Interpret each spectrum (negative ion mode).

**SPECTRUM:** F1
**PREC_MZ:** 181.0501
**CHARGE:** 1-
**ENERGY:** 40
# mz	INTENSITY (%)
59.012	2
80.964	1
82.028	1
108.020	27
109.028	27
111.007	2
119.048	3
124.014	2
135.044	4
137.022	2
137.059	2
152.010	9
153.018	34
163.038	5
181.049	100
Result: The ion is C9H9O4-. Likely class: Benzene and substituted derivatives. Estimated probability 1.00. Retention time: 351 s.
Peak formulas, by exact mass: 59.012 = C2H3O2- (C7H6O2 lost) | 109.028 = C6H5O2- (C3H4O2 lost) | 111.007 = C5H3O3- (C4H6O lost) | 119.048 = C8H7O- (CH2O3 lost) | 135.044 = C8H7O2- (CH2O2 lost) | 137.059 = C8H9O2- (CO2 lost) | 153.018 = C7H5O4- (C2H4 lost) | 163.038 = C9H7O3- (H2O lost) | 181.049 = C9H9O4- precursor

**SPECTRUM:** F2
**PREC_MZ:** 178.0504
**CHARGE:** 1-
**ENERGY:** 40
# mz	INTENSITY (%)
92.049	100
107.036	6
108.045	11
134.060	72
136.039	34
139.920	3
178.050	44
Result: Likely formula C9H9NO3 ([M-H]-, ion C9H8NO3-). Estimated probability 1.00. Retention time: 351 s.
Peak formulas, by exact mass: 92.049 = C6H6N- (C3H2O3 lost) | 108.045 = C6H6NO- (C3H2O2 lost) | 134.060 = C8H8NO- (CO2 lost) | 136.039 = C7H6NO2- (C2H2O lost) | 178.050 = C9H8NO3- precursor
Structure candidates for C9H9NO3 [M-H]-, most likely first: N-Acetylanthranilic acid, CC(=O)Nc1ccccc1C(=O)O: 44% | 4-Acetamidobenzoic acid, CC(=O)Nc1ccc(C(=O)O)cc1: 19% | other: 37%

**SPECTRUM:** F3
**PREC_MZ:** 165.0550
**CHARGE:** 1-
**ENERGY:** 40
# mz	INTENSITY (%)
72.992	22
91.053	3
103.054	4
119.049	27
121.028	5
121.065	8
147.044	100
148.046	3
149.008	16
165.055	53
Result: C9H10O3, seen as [M-H]-. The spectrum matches 3-phenyllactic acid, O=C(O)C(O)Cc1ccccc1 (MSI level 2). Alternative with the same formula: Tropic acid (O=C(O)C(CO)c1ccccc1). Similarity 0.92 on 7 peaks. Retention time: 351 s.
Peak formulas, by exact mass: 72.992 = C2HO3- (C7H8 lost) | 91.053 = C7H7- (C2H2O3 lost) | 103.054 = C8H7- (CH2O3 lost) | 119.049 = C8H7O- (CH2O2 lost) | 147.044 = C9H7O2- (H2O lost) | 165.055 = C9H9O3- precursor

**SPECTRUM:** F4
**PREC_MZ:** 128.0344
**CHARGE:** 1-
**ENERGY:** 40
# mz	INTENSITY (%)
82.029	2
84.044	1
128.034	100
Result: The ion is C5H6NO3-. May be an in-source fragment. Estimated probability 1.00. Retention time: 351 s.
Peak formulas, by exact mass: 82.029 = C4H4NO- (CH2O2 lost) | 84.044 = C4H6NO- (CO2 lost) | 128.034 = C5H6NO3- precursor

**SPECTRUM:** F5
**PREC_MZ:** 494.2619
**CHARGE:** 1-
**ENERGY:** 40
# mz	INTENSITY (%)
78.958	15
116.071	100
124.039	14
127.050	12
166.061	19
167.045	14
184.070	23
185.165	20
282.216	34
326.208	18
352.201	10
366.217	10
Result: Likely formula C23H37N5O7 ([M-H]-, ion C23H36N5O7-). Estimated probability 0.96. Retention time: 352 s.
Peak formulas, by exact mass: 116.071 = C5H10NO2- | 124.039 = C6H6NO2- | 127.050 = C5H7N2O2- | 166.061 = C7H8N3O2- | 167.045 = C7H7N2O3- | 184.070 = C7H10N3O3- | 185.165 = C10H21N2O- | 282.216 = C15H28N3O2- | 326.208 = C21H28NO2- (C2H8N4O5 lost) | 352.201 = C21H26N3O2- (C2H10N2O5 lost) | 366.217 = C22H28N3O2- (CH8N2O5 lost)

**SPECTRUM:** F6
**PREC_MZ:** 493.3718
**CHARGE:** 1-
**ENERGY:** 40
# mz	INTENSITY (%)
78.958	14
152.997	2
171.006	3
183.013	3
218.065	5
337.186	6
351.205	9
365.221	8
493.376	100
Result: Not annotated. Retention time: 352 s.

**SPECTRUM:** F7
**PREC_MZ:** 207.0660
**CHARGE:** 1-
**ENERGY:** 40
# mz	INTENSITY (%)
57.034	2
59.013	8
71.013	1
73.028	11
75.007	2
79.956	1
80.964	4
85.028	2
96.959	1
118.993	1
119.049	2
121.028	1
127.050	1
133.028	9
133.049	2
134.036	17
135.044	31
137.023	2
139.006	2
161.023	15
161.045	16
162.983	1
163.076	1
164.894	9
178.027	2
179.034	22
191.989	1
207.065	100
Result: C11H12O4, [M-H]-: Ethyl caffeate or an isomer (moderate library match). CCOC(=O)C=Cc1ccc(O)c(O)c1. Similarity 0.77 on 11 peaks. Retention time: 352 s.
Peak formulas, by exact mass: 75.007 = C2H3O3- (C9H8O lost) | 121.028 = C7H5O2- (C4H6O2 lost) | 133.028 = C8H5O2- (C3H6O2 lost) | 135.044 = C8H7O2- (C3H4O2 lost) | 137.023 = C7H5O3- (C4H6O lost) | 161.023 = C9H5O3- (C2H6O lost) | 179.034 = C9H7O4- (C2H4 lost) | 207.065 = C11H11O4- precursor

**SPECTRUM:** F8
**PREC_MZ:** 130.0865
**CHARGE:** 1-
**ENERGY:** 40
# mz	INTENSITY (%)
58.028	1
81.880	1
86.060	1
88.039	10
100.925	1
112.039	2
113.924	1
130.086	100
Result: The ion is C6H12NO2-. Estimated probability 1.00. Retention time: 352 s.
Peak formulas, by exact mass: 58.028 = C2H4NO- (C4H8O lost) | 86.060 = C4H8NO- (C2H4O lost) | 88.039 = C3H6NO2- (C3H6 lost) | 130.086 = C6H12NO2- precursor

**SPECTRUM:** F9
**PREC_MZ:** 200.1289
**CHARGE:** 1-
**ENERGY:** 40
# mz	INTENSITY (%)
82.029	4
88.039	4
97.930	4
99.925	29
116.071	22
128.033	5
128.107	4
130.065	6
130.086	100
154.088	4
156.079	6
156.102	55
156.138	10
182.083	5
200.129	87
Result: Likely formula C10H19NO3 ([M-H]-, ion C10H18NO3-). Estimated probability 0.98. Retention time: 353 s.
Peak formulas, by exact mass: 116.071 = C5H10NO2- (C5H8O lost) | 128.033 = C5H6NO3- (C5H12 lost) | 128.107 = C7H14NO- (C3H4O2 lost) | 130.065 = C9H8N- (CH10O3 lost) | 130.086 = C6H12NO2- (C4H6O lost) | 156.102 = C8H14NO2- (C2H4O lost) | 156.138 = C9H18NO- (CO2 lost) | 200.129 = C10H18NO3- precursor
Structure candidates for C10H19NO3 [M-H]-, most likely first: C4:0 N-Acyl Leucine, CCCC(=O)NC(CC(C)C)C(=O)O: 19% | N-butyryl-isoleucine, CCCC(=O)NC(C(=O)O)C(C)CC: 4% | other: 77%

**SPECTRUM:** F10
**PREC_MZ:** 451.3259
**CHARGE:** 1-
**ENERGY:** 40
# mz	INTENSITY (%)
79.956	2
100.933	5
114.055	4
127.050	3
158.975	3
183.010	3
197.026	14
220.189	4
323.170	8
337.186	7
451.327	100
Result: No confident match or formula. Retention time: 353 s.

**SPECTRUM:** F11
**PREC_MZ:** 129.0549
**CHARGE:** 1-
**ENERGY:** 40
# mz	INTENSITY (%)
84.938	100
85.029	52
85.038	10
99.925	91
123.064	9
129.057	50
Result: No annotation. Retention time: 353 s.

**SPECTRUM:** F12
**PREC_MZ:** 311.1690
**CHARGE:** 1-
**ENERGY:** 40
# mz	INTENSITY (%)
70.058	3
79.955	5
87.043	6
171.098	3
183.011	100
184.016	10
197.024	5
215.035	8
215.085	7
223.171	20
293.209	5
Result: No confident match or formula. Retention time: 353 s.

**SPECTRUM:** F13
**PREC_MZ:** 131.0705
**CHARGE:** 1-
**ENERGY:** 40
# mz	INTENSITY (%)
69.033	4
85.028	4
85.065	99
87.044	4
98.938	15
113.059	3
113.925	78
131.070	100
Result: The ion is C6H11O3-. Estimated probability 1.00. Retention time: 353 s.
Peak formulas, by exact mass: 85.065 = C5H9O- (CH2O2 lost) | 131.070 = C6H11O3- precursor

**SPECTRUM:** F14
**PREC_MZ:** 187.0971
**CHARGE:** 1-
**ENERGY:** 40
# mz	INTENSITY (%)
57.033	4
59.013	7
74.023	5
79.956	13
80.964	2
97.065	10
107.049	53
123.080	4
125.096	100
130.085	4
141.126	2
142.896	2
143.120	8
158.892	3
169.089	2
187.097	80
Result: Likely formula C9H16O4 ([M-H]-, ion C9H15O4-). Estimated probability 0.99. Retention time: 353 s.
Peak formulas, by exact mass: 57.033 = C3H5O- (C6H10O3 lost) | 59.013 = C2H3O2- (C7H12O2 lost) | 97.065 = C6H9O- (C3H6O3 lost) | 107.049 = C7H7O- (C2H8O3 lost) | 125.096 = C8H13O- (CH2O3 lost) | 187.097 = C9H15O4- precursor
Structure candidates for C9H16O4 [M-H]-, most likely first: Azelaic acid, O=C(O)CCCCCCCC(=O)O: 37% | 3-ethylheptanedioic acid, CCC(CCCC(=O)O)CC(=O)O: 12% | 3,4-dimethylheptanedioic acid, CC(CCC(=O)O)C(C)CC(=O)O: 10% | other: 41%

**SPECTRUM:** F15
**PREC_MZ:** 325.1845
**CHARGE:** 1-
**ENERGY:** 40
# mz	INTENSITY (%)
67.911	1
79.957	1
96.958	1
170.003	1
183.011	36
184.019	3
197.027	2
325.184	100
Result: Likely formula C18H30O3S ([M-H]-, ion C18H29O3S-). Likely class: Benzene and substituted derivatives. Estimated probability 0.99. Retention time: 353 s.
Peak formulas, by exact mass: 183.011 = C8H7O3S- (C10H22 lost) | 197.027 = C9H9O3S- (C9H20 lost) | 325.184 = C18H29O3S- precursor
Structure candidates for C18H30O3S [M-H]-, most likely first: 4-dodecan-3-ylbenzenesulfonic acid, CCCCCCCCCC(CC)c1ccc(S(=O)(=O)O)cc1: 17% | 4-dodecan-6-ylbenzenesulfonic acid, CCCCCCC(CCCCC)c1ccc(S(=O)(=O)O)cc1: 12% | 4-dodecan-2-ylbenzenesulfonic acid, CCCCCCCCCCC(C)c1ccc(S(=O)(=O)O)cc1: 6% | Dodecylbenzenesulfonic acid, CCCCCCCCCCCCc1ccc(S(=O)(=O)O)cc1: 5% | other: 60%

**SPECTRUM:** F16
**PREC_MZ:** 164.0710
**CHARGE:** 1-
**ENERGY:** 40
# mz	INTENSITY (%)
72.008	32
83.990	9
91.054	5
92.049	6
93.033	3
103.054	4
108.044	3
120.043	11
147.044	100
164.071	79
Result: The ion is C9H10NO2-. Estimated probability 1.00. Retention time: 353 s.
Peak formulas, by exact mass: 72.008 = C2H2NO2- (C7H8 lost) | 91.054 = C7H7- (C2H3NO2 lost) | 92.049 = C6H6N- (C3H4O2 lost) | 103.054 = C8H7- (CH3NO2 lost) | 147.044 = C9H7O2- (NH3 lost) | 164.071 = C9H10NO2- precursor

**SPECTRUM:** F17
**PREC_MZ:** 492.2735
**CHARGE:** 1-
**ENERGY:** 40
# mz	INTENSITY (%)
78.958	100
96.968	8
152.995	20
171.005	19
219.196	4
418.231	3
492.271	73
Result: Likely formula C23H44NO8P ([M-H]-, ion C23H43NO8P-). Estimated probability 0.98. Retention time: 354 s.
Peak formulas, by exact mass: 78.958 = O3P- | 96.968 = H2O4P- | 152.995 = C3H6O5P- | 171.005 = C3H8O6P- | 492.271 = C23H43NO8P- precursor

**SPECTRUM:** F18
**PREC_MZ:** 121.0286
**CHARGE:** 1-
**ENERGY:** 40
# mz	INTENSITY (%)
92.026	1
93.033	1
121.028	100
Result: Likely formula C7H6O2 ([M-H]-, ion C7H5O2-). Likely class: Organooxygen compounds. Estimated probability 1.00. Retention time: 354 s.
Peak formulas, by exact mass: 93.033 = C6H5O- (CO lost) | 121.028 = C7H5O2- precursor
Structure candidates for C7H6O2 [M-H]-, most likely first: 4-hydroxybenzaldehyde, O=Cc1ccc(O)cc1: 30% | 3-Hydroxybenzaldehyde, O=Cc1cccc(O)c1: 21% | 3-(hydroxymethylidene)cyclopenta-1,4-diene-1-carbaldehyde, O=CC1=CC(=CO)C=C1: 18% | other: 31%

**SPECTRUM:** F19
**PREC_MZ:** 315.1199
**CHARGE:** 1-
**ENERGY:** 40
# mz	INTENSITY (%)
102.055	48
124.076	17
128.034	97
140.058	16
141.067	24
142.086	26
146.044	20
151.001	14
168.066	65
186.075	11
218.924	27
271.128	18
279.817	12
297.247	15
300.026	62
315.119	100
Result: The ion is C13H19N2O7-. Estimated probability 0.96. Retention time: 354 s.
Peak formulas, by exact mass: 102.055 = C4H8NO2- | 124.076 = C7H10NO- (C6H9NO6 lost) | 128.034 = C5H6NO3- (C8H13NO4 lost) | 141.067 = C6H9N2O2- (C7H10O5 lost) | 142.086 = C7H12NO2- (C6H7NO5 lost) | 146.044 = C5H8NO4- (C8H11NO3 lost) | 168.066 = C8H10NO3- (C5H9NO4 lost) | 186.075 = C8H12NO4- (C5H7NO3 lost) | 271.128 = C12H19N2O5- (CO2 lost) | 315.119 = C13H19N2O7- precursor

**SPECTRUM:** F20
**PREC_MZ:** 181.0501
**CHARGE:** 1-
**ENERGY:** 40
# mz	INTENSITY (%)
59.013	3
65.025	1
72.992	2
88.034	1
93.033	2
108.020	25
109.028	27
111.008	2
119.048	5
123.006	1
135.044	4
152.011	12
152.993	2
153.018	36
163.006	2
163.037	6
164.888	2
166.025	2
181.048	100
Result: The ion is C9H9O4-. Estimated probability 1.00. Retention time: 354 s.
Peak formulas, by exact mass: 59.013 = C2H3O2- (C7H6O2 lost) | 72.992 = C2HO3- (C7H8O lost) | 93.033 = C6H5O- (C3H4O3 lost) | 109.028 = C6H5O2- (C3H4O2 lost) | 111.008 = C5H3O3- (C4H6O lost) | 119.048 = C8H7O- (CH2O3 lost) | 135.044 = C8H7O2- (CH2O2 lost) | 153.018 = C7H5O4- (C2H4 lost) | 163.037 = C9H7O3- (H2O lost) | 181.048 = C9H9O4- precursor
